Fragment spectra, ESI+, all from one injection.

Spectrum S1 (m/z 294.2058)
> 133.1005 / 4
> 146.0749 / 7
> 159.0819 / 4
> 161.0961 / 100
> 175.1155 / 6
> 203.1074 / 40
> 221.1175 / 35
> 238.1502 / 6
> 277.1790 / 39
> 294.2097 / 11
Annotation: Best ion formula, uncertain: C17H28NO3+. (p = 0.80). RT = 62 s

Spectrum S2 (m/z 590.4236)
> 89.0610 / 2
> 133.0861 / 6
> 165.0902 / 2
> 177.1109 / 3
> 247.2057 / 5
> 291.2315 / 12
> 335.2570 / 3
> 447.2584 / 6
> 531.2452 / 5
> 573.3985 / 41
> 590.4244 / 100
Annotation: Likely formula C31H56O9 ([M+NH4]+, ion C31H60NO9+). Class: Phenol ethers. (p = 0.95). RT = 86 s.
Chance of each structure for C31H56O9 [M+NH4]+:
0.43 CCCCCCCCCc1ccc(OCCOCCOCCOCCOCCOCCOCCOCCO)cc1
0.11 CCCCCCC(C)(C)c1ccc(OCCOCCOCCOCCOCCOCCOCCOCCO)cc1
0.04 CCCCC(CCCC)c1ccc(OCCOCCOCCOCCOCCOCCOCCOCCO)cc1
0.04 CCC(C)CCC(CC)c1ccc(OCCOCCOCCOCCOCCOCCOCCOCCO)cc1
0.38 other

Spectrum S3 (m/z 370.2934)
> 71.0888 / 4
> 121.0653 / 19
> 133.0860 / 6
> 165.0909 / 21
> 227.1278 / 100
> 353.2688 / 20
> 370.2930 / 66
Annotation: Likely formula C21H36O4 ([M+NH4]+, ion C21H40NO4+). (p = 0.99). RT = 92 s.
Chance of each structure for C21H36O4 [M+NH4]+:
0.43 CCCCCCC(C)(C)c1ccc(OCCOCCOCCO)cc1
0.03 2-[2-[2-(4-nonylphenoxy)ethoxy]ethoxy]ethanol, CCCCCCCCCc1ccc(OCCOCCOCCO)cc1
0.54 other

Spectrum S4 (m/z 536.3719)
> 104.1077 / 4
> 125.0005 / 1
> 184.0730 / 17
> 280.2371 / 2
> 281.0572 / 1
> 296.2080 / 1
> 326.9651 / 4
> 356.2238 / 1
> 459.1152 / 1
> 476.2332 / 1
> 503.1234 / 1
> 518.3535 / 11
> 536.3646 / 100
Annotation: lysophosphatidylcholine; LPC 19:1; C27H54NO7P; [M+H]+. The chain is known only by its carbons and double bonds. RT = 130 s

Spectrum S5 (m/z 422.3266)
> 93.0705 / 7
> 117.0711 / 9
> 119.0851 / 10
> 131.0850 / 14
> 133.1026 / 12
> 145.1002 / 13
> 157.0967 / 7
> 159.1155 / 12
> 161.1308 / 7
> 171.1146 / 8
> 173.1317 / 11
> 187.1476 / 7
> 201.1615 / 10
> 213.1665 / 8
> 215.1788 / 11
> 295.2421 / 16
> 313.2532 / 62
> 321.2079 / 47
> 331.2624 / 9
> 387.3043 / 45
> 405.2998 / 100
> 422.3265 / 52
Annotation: Composition C25H44NO4+; not identified further. Class: Glycerolipids. (p = 1.00). RT = 136 s

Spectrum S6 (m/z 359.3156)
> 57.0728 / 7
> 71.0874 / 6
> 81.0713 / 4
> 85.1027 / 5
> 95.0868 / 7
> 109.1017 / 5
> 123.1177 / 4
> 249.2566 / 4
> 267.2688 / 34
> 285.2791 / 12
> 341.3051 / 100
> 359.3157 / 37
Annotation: C21H42O4, [M+H]+: MG 18:0 or an isomer (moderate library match). (monoacylglycerol). RT = 218 s

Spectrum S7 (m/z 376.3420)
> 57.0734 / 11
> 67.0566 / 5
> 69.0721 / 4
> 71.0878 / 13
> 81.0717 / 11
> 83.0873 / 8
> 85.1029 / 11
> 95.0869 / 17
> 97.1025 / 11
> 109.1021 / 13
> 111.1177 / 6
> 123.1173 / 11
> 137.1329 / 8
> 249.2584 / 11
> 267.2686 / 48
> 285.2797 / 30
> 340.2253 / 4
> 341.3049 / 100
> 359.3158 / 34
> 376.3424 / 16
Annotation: Composition C21H46NO4+; not identified further. Class: Glycerolipids. (p = 1.00). RT = 218 s

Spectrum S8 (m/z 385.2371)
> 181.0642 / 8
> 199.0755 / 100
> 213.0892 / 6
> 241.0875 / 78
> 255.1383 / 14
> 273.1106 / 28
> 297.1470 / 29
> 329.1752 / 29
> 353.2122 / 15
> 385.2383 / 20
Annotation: Likely formula C24H32O4 ([M+H]+, ion C24H33O4+). Class: Benzene and substituted derivatives. (p = 0.98). RT = 274 s

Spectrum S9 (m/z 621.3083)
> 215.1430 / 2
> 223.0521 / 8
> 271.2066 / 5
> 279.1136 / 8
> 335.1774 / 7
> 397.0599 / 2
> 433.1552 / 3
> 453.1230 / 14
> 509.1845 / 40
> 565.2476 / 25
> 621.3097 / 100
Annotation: Likely formula C33H50O7P2 ([M+H]+, ion C33H51O7P2+). Class: Benzene and substituted derivatives. (p = 0.94). RT = 278 s.
Chance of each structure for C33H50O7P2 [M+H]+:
0.30 CC(C)(C)c1ccc(OP2OCC3(CO2)COP(=O)(Oc2ccc(C(C)(C)C)cc2C(C)(C)C)OC3)c(C(C)(C)C)c1
0.04 CC(C)(C)c1ccc(OP2(=O)OCC3(CO2)COP(=O)(c2ccc(C(C)(C)C)cc2C(C)(C)C)OC3)c(C(C)(C)C)c1 (in silico)
0.66 other

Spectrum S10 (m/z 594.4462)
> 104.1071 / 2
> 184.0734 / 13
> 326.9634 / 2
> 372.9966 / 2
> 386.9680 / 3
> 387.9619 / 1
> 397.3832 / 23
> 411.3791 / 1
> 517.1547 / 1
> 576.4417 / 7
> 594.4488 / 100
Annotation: Level 3: LPC 23:0 | C31H64NO7P | [M+H]+. RT = 285 s

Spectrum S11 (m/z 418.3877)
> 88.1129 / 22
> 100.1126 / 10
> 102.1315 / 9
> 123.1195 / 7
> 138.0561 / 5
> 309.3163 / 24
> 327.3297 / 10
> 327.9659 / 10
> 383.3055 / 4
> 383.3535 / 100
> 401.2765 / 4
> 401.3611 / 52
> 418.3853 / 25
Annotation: Composition C24H52NO4+; not identified further. Class: Glycerolipids. (p = 1.00). RT = 305 s

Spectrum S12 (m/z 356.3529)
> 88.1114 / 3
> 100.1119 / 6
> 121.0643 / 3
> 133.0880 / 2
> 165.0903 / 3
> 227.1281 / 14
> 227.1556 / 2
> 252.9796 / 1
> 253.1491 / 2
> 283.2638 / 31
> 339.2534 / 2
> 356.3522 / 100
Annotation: Composition C22H46NO2+; not identified further. Class: Fatty Acyls. (p = 0.99). RT = 307 s.
Chance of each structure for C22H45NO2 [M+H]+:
0.48 2-(diethylamino)ethyl hexadecanoate, CCCCCCCCCCCCCCCC(=O)OCCN(CC)CC
0.06 6-aminohexyl hexadecanoate, CCCCCCCCCCCCCCCC(=O)OCCCCCCN
0.03 CCCCCCCCCCCCCCCC(=O)OCCNCC(C)C (in silico)
0.43 other

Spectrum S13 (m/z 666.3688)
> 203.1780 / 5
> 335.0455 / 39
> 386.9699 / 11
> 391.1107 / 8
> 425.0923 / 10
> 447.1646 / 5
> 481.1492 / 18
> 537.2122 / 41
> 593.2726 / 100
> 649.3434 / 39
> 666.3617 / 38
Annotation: Level 4: C35H53N3O8 | [M+Na]+. RT = 308 s

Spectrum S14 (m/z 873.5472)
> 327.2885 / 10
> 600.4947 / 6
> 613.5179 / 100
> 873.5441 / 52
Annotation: Lipid PI 37:4 (C46H81O13P, [M+H]+); chains and positions are not fixed. (p = 0.98). RT = 329 s

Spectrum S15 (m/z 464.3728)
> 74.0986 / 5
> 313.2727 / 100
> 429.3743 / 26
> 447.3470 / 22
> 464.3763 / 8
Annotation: Composition C28H50NO4+; not identified further. Another ion of the same compound would help confirm this. (p = 0.95). RT = 331 s

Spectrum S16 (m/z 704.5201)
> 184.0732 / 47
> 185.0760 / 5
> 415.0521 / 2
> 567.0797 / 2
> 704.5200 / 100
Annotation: Level 3: PC 30:1 | C38H74NO8P | [M+H]+. RT = 331 s

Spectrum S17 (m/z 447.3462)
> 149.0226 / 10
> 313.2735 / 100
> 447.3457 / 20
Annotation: Likely formula C28H46O4 ([M+H]+, ion C28H47O4+). (p = 0.94). RT = 333 s

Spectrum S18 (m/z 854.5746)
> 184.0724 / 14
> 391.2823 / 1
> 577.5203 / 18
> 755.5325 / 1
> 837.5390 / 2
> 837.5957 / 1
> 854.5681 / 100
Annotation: Level 4: C43H85NO13P+. RT = 337 s

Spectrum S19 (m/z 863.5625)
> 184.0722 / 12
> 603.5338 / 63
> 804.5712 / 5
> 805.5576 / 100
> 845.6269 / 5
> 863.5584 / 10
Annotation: Likely formula C45H83O13P ([M+H]+, ion C45H84O13P+). Class: Glycerophospholipids. (p = 0.98). RT = 342 s

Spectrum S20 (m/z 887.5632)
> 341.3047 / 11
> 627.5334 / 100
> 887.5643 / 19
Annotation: Likely formula C47H83O13P ([M+H]+, ion C47H84O13P+). Class: Glycerophospholipids. (p = 1.00). RT = 345 s

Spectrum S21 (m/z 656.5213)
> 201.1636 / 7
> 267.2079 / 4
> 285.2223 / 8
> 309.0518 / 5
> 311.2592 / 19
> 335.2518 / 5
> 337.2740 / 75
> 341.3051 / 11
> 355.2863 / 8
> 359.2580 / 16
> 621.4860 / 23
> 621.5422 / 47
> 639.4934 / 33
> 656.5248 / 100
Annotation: Level 3: DG 18:2_20:5 | C41H66O5 | [M+NH4]+. RT = 412 s

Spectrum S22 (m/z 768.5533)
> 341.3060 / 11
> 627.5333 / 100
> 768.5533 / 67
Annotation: Composition C43H79NO8P+; not identified further. Class: Glycerophospholipids. (p = 0.99). RT = 420 s

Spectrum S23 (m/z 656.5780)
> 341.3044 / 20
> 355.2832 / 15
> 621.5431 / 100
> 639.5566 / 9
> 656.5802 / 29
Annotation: Best ion formula, uncertain: C39H78NO6+. RT = 428 s

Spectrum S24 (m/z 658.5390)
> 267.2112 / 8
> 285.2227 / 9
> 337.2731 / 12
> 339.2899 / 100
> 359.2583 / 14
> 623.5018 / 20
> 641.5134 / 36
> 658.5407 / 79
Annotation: DG 18:1_20:5, C41H68O5, [M+NH4]+; diacylglycerol by its class-specific fragments. RT = 435 s

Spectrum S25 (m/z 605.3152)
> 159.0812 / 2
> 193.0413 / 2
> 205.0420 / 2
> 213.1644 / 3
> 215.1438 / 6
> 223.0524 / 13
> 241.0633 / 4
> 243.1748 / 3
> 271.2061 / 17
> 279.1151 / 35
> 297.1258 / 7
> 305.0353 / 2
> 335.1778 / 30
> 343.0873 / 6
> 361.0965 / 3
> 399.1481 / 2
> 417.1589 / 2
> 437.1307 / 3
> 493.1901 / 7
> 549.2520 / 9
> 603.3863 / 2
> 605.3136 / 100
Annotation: Formula C33H50O6P2, ion [M+H]+. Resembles Bis (2,4-di-tert-butylphenyl) pentaerythritol diphosphite (CC(C)(C)c1ccc(OP2OCC3(CO2)COP(Oc2ccc(C(C)(C)C)cc2C(C)(C)C)OC3)c(C(C)(C)C)c1) but not peak for peak; possibly an isomer. RT = 441 s

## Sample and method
Study design: Lipidomics of plasma, kidney, sciatic nerve and retina from control (db/m) and diabetic (db/db) mice. The study compares diabetic with control animals within each tissue to look at microvascular complications.
Run type: pooled QC
Project: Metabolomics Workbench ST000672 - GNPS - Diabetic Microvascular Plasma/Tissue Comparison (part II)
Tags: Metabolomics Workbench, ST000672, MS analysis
